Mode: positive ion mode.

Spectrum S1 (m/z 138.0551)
strong (>30%): 67.055 [C5H7+] 81.070 82.065 [C5H8N+] 83.049 [C5H7O+] 95.049 [C6H7O+] 109.076 110.060 [C6H8NO+] 121.076 138.055 [precursor]
medium (5-30%): 55.055 [C4H7+] 65.039 [C5H5+] 68.050 [C4H6N+] 70.942 72.938 74.097 80.050 [C5H6N+] 81.034 [C5H5O+] 92.050 [C6H6N+] 93.070 94.065 [C6H8N+] 95.061 95.086 96.045 [C5H6NO+] 96.068 97.065 108.044 [C6H6NO+] 111.044 [C6H7O2+] 111.092 111.968 112.039 [C5H6NO2+] 113.034 113.964 120.045 [C7H6NO+] 121.040 122.060 128.951
Which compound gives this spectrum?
Composition C7H8NO2+; not identified further. RT = 2.7 min

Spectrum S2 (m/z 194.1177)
strong (>30%): 135.044 [C8H7O2+] 194.118 [precursor]
medium (5-30%): 58.066 [C3H8N+] 81.034 [C5H5O+] 89.060 98.060 [C5H8NO+] 107.049 [C7H7O+] 107.086 [C8H11+] 135.117 [C10H15+] 148.076 [C9H10NO+] 149.060 [C9H9O2+]
weak (<5%): 63.984 84.886 102.069 110.060 [C6H8NO+] 167.070 174.837 176.070 178.086 [C10H12NO2+]
What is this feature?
Composition C11H16NO2+; not identified further. RT = 2.7 min.
Candidates, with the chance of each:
(4-carboxyphenyl)methyl-trimethylazanium, C[N+](C)(C)Cc1ccc(C(=O)O)cc1 as [M]+, p=25%
Butyl 4-aminobenzoate, CCCCOC(=O)c1ccc(N)cc1 as [M+H]+, p=7%
not listed, p=68%

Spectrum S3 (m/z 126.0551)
strong (>30%): 108.044 [C6H6NO+] 126.055 [precursor]
medium (5-30%): 80.050 [C5H6N+] 81.034 [C5H5O+] 84.960
weak (<5%): 56.965 102.970 107.060 109.029 [C6H5O2+] 109.048 120.981
What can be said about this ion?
Likely formula C6H7NO2 ([M+H]+, ion C6H8NO2+). Likely class: Phenols. RT = 2.7 min.
Candidates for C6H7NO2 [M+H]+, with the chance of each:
4-aminobenzene-1,3-diol, Nc1ccc(O)cc1O, p=11%
4-Aminocatechol, Nc1ccc(O)c(O)c1, p=11%
3-aminobenzene-1,2-diol, Nc1cccc(O)c1O, p=7%
2-aminobenzene-1,3-diol, Nc1c(O)cccc1O, p=5%
aminohydroquinone, Nc1cc(O)ccc1O, p=4%
not listed, p=62%

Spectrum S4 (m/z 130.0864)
strong (>30%): 84.045 [C4H6NO+] 84.081 [C5H10N+] 88.953 112.076 [C6H10NO+] 130.086 [precursor]
medium (5-30%): 55.055 [C4H7+] 57.034 [C3H5O+] 57.070 [C4H9+] 60.045 [C2H6NO+] 67.055 [C5H7+] 69.070 [C5H9+] 70.980 71.049 [C4H7O+] 72.081 [C4H10N+] 74.097 [C4H12N+] 78.997 82.065 [C5H8N+] 83.049 [C5H7O+] 85.065 [C5H9O+] 86.060 [C4H8NO+] 86.097 [C5H12N+] 87.004 88.076 [C4H10NO+] 88.112 89.940 95.049 [C6H7O+] 97.008 102.022 102.091 [C5H12NO+] 103.054 107.001 113.060 [C6H9O2+] 113.079 113.964 114.092 125.961
Best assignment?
Composition C6H12NO2+; not identified further. RT = 2.7 min

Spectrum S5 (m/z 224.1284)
strong (>30%): 93.070 [C7H9+] 165.055 [C9H9O3+] 224.128 [precursor]
medium (5-30%): 58.066 [C3H8N+] 60.081 [C3H10N+] 79.054 [C6H7+] 91.054 [C7H7+] 95.086 [C7H11+] 102.948 113.964 121.065 [C8H9O+] 137.964 149.023 155.975 166.058 177.956 200.972 206.081
weak (<5%): 75.966 81.034 [C5H5O+] 91.891 123.081 [C8H11O+]
Annotation?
Composition C12H18NO3+; not identified further. RT = 2.8 min

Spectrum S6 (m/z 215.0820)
strong (>30%): 80.050 [C5H6N+] 80.948 81.034 [C5H5O+] 215.082 [precursor]
medium (5-30%): 71.049 [C4H7O+] 72.081 81.070 90.977 94.065 [C6H8N+] 95.086 97.065 100.112 101.060 111.044 [C6H7O2+] 137.071 138.055 [C7H8NO2+] 139.075 150.845 155.071 173.081 175.087 176.058 181.122 187.086 [C11H11N2O+] 188.071 [C11H10NO2+] 189.102 199.087 199.097
weak (<5%): 105.859 125.886
Identity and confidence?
Composition C12H11N2O2+; not identified further. RT = 2.8 min

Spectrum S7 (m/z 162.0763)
strong (>30%): 73.029 [C3H5O2+] 116.071 [C5H10NO2+] 134.081 [C5H12NO3+] 144.066 [C6H10NO3+]
medium (5-30%): 55.055 [C4H7+] 57.070 [C4H9+] 60.045 [C2H6NO+] 61.029 [C2H5O2+] 69.034 [C4H5O+] 70.066 [C4H8N+] 71.049 [C4H7O+] 72.045 [C3H6NO+] 74.060 [C3H8NO+] 84.960 85.029 [C4H5O2+] 86.024 [C3H4NO2+] 88.076 [C4H10NO+] 89.060 [C4H9O2+] 96.044 [C5H6NO+] 98.060 [C5H8NO+] 99.044 [C5H7O2+] 105.034 116.107 117.055 [C5H9O3+] 126.055 [C6H8NO2+] 145.076 162.076 [precursor]
weak (<5%): 88.039 [C3H6NO2+] 97.029 [C5H5O2+] 103.039 [C4H7O3+] 117.074 135.085 155.044
What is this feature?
Composition C6H12NO4+; not identified further. RT = 2.8 min

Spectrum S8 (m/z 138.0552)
strong (>30%): 67.055 [C5H7+] 81.070 82.065 [C5H8N+] 83.049 [C5H7O+] 94.065 [C6H8N+] 95.049 [C6H7O+] 109.076 110.060 [C6H8NO+] 121.076 122.060 138.055 [precursor]
medium (5-30%): 65.039 [C5H5+] 68.050 [C4H6N+] 68.058 70.942 74.097 80.050 [C5H6N+] 81.034 [C5H5O+] 81.045 84.096 95.060 95.086 96.044 [C5H6NO+] 97.065 98.096 109.052 [C6H7NO+•] 111.055 111.092 111.968 112.040 [C5H6NO2+] 112.076 113.034 113.964 116.972 120.045 [C7H6NO+] 121.101
What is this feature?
Composition C7H8NO2+; not identified further. RT = 2.9 min

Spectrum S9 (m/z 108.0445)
strong (>30%): 80.050 [C5H6N+] 81.034 [C5H5O+] 108.045 [precursor]
medium (5-30%): 53.039 [C4H5+] 55.018 [C3H3O+] 68.014 [C3H2NO+] 68.050 81.053 82.065 96.044
weak (<5%): 67.055 68.983 81.070 82.037 86.993 87.004 100.024 105.003
Best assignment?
Composition C6H6NO+; not identified further. RT = 2.9 min.
Candidates, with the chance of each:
3-amino-4-hydroxycyclohexa-2,5-dien-1-one, NC1=CC(=O)C=CC1O as [M+H-H2O]+, p=9%
Pyridine-3-carbaldehyde, O=Cc1cccnc1 as [M+H]+, p=5%
not listed, p=86%

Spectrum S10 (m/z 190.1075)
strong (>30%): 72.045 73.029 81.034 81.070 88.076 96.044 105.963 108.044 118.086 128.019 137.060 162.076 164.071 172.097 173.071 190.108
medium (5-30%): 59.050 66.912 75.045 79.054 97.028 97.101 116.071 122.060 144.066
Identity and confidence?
No confident match or formula. RT = 2.9 min

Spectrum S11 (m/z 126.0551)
strong (>30%): 84.960 108.044 [C6H6NO+] 126.055 [precursor]
medium (5-30%): 80.050 [C5H6N+] 81.034 [C5H5O+]
weak (<5%): 56.965 98.060 102.970 107.060 109.029 [C6H5O2+] 109.048 120.981
Annotation?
Likely formula C6H7NO2 ([M+H]+, ion C6H8NO2+). Likely class: Phenols. RT = 2.9 min.
Candidates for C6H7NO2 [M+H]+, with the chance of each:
4-aminobenzene-1,3-diol, Nc1ccc(O)cc1O, p=11%
4-Aminocatechol, Nc1ccc(O)c(O)c1, p=11%
3-aminobenzene-1,2-diol, Nc1cccc(O)c1O, p=7%
2-aminobenzene-1,3-diol, Nc1c(O)cccc1O, p=5%
aminohydroquinone, Nc1cc(O)ccc1O, p=4%
not listed, p=62%

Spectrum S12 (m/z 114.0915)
strong (>30%): 72.081 [C4H10N+] 114.091 [precursor]
medium (5-30%): 55.055 [C4H7+] 69.070 [C5H9+] 70.065 [C4H8N+] 72.938 79.054 [C6H7+] 85.076 86.060 [C4H8NO+] 96.081 [C6H10N+] 98.097
weak (<5%): 58.066 [C3H8N+] 68.050 [C4H6N+] 69.034 71.029 71.049 72.045 74.097 80.035 84.081 86.084 87.044 90.948 96.045 97.065 [C6H9O+] 97.084
What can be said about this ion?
Composition C6H12NO+; not identified further. RT = 2.9 min

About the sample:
Organism or sample type: Homo sapiens
Acquired on: Q Exactive
Material: human milk
Repository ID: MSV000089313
